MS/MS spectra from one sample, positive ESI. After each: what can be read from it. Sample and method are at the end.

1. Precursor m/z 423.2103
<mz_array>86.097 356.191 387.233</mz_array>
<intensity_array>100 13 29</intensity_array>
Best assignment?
No confident match or formula. Observed at 7.6 min.

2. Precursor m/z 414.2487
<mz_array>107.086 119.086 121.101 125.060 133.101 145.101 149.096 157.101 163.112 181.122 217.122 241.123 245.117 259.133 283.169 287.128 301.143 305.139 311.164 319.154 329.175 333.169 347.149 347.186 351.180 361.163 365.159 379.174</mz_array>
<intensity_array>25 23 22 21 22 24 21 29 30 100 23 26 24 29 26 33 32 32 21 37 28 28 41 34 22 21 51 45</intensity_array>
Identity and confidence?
Ion C21H36NO7+, likely [M+NH4]+ of C21H32O7; structure open. (p = 0.97). Observed at 7.7 min.
Annotated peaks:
107.086 C8H11+
119.086 C9H11+
121.101 C9H13+
125.060 C7H9O2+
133.101 C10H13+
145.101 C11H13+
149.096 C10H13O+
157.101 C12H13+
163.112 C11H15O+
181.122 C11H17O2+
301.143 C18H21O4+ loss of C3H15NO3
319.154 C18H23O5+ loss of C3H13NO2
329.175 C20H25O4+ loss of CH11NO3
347.186 C20H27O5+ loss of CH9NO2

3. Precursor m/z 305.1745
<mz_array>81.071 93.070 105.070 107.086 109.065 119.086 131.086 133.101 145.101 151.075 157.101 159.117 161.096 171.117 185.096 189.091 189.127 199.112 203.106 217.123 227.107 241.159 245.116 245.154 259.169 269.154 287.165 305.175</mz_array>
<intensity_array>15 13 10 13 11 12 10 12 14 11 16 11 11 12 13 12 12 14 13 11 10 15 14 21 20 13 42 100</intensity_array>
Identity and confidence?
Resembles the [M+H]+ spectrum of parthenolide (C=C1C(=O)OC2C1CCC(C)=CCCC1(C)OC21, m/z 249.1485); the precursor differs by +C3H4O. Likely C18H24O4, observed as [M+H]+. The formula is firmer than the structure. Observed at 7.7 min.
Annotated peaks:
81.071 C6H9+
93.070 C7H9+
105.070 C8H9+
107.086 C8H11+ loss of C10H14O4
109.065 C7H9O+ loss of C11H16O3
119.086 C9H11+ loss of C9H14O4
131.086 C10H11+ loss of C8H14O4
133.101 C10H13+ loss of C8H12O4
145.101 C11H13+ loss of C7H12O4
151.075 C9H11O2+ loss of C9H14O2
157.101 C12H13+ loss of C6H12O4
159.117 C12H15+ loss of C6H10O4
161.096 C11H13O+ loss of C7H12O3
171.117 C13H15+ loss of C5H10O4
185.096 C13H13O+ loss of C5H12O3
189.091 C12H13O2+ loss of C6H12O2
189.127 C13H17O+ loss of C5H8O3
199.112 C14H15O+ loss of C4H10O3
203.106 C13H15O2+ loss of C5H10O2
217.123 C14H17O2+ loss of C4H8O2
227.107 C15H15O2+ loss of C3H10O2
241.159 C17H21O+ loss of CH2O2 + H2O
245.154 C16H21O2+ loss of C2H4O2
259.169 C17H23O2+ loss of CH2O2
269.154 C18H21O2+ loss of 2 H2O
287.165 C18H23O3+ loss of H2O
305.175 precursor

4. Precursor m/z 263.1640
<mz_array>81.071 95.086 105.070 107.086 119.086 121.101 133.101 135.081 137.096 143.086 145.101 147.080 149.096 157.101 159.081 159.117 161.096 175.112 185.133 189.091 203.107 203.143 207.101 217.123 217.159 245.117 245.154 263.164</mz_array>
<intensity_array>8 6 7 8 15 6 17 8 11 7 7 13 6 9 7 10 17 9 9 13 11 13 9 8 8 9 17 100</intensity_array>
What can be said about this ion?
Composition C16H23O3+; not identified further. (p = 1.00). Observed at 7.7 min.
Annotated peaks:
81.071 C6H9+ loss of C10H14O3
95.086 C7H11+ loss of C9H12O3
105.070 C8H9+ loss of C8H14O3
107.086 C8H11+ loss of C8H12O3
119.086 C9H11+ loss of C7H12O3
121.101 C9H13+ loss of C7H10O3
133.101 C10H13+ loss of C6H10O3
135.081 C9H11O+ loss of C7H12O2
137.096 C9H13O+ loss of C7H10O2
143.086 C11H11+ loss of C5H12O3
145.101 C11H13+ loss of C5H10O3
147.080 C10H11O+ loss of C6H12O2
149.096 C10H13O+ loss of C6H10O2
157.101 C12H13+ loss of C4H10O3
159.081 C11H11O+ loss of C5H12O2
159.117 C12H15+ loss of C4H8O3
161.096 C11H13O+ loss of C5H10O2
175.112 C12H15O+ loss of C4H8O2
185.133 C14H17+ loss of C2H6O3
189.091 C12H13O2+ loss of C4H10O
203.107 C13H15O2+ loss of C3H8O
203.143 C14H19O+ loss of C2H4O2
207.101 C12H15O3+ loss of C4H8
217.123 C14H17O2+ loss of C2H6O
217.159 C15H21O+ loss of CH2O2
245.154 C16H21O2+ loss of H2O
263.164 precursor

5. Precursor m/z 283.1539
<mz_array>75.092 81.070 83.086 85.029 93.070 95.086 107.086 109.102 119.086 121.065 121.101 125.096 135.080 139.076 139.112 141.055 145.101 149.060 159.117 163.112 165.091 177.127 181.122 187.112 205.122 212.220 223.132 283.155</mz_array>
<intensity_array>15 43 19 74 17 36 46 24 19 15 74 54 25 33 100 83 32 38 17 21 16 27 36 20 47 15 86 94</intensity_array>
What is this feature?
Ion C15H23O5+, likely [M+H]+ of C15H22O5; structure open. (p = 0.93). Observed at 7.7 min.
Candidates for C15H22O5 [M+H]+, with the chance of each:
COC(=O)C=CC(=O)C1(C)CC(OC(C)=O)CC1(C)C 0.04
CC(=O)OC1CC(=O)C(=O)C(C)=CC(C)(C)C(C)(O)C1 0.04
COC(=O)C=CC12OC1(C)CC(OC(C)=O)CC2(C)C 0.04
CC(=O)OC1CC(C)(C)C2(OC(C)=CC2=O)C(C)(O)C1 (in silico) 0.03
CC(=O)OC1CCC(C)(C)C23C=CC(C)(OO2)OC13C 0.03
not listed 0.82
Annotated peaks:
81.070 C6H9+
83.086 C6H11+
85.029 C4H5O2+ loss of C11H18O3
93.070 C7H9+ loss of C8H14O5
95.086 C7H11+ loss of C8H12O5
107.086 C8H11+ loss of C7H12O5
109.102 C8H13+ loss of C7H10O5
119.086 C9H11+ loss of C6H12O5
121.065 C8H9O+ loss of C7H14O4
121.101 C9H13+ loss of C6H10O5
125.096 C8H13O+ loss of C7H10O4
135.080 C9H11O+ loss of C6H12O4
139.076 C8H11O2+ loss of C7H12O3
139.112 C9H15O+ loss of C6H8O4
141.055 C7H9O3+ loss of C8H14O2
145.101 C11H13+ loss of C4H10O5
149.060 C9H9O2+ loss of C6H14O3
159.117 C12H15+ loss of C3H8O5
163.112 C11H15O+ loss of C4H8O4
165.091 C10H13O2+ loss of C5H10O3
177.127 C12H17O+ loss of C3H6O4
181.122 C11H17O2+ loss of C4H6O3
187.112 C13H15O+ loss of C2H8O4
205.122 C13H17O2+ loss of C2H6O3
283.155 precursor

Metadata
Source given for the study: environmental samples
MS platform: Q Exactive
Preparation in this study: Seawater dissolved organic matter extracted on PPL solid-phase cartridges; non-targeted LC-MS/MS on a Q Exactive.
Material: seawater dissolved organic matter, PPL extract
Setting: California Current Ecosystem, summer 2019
Extract: PPL solid-phase extraction
Dataset: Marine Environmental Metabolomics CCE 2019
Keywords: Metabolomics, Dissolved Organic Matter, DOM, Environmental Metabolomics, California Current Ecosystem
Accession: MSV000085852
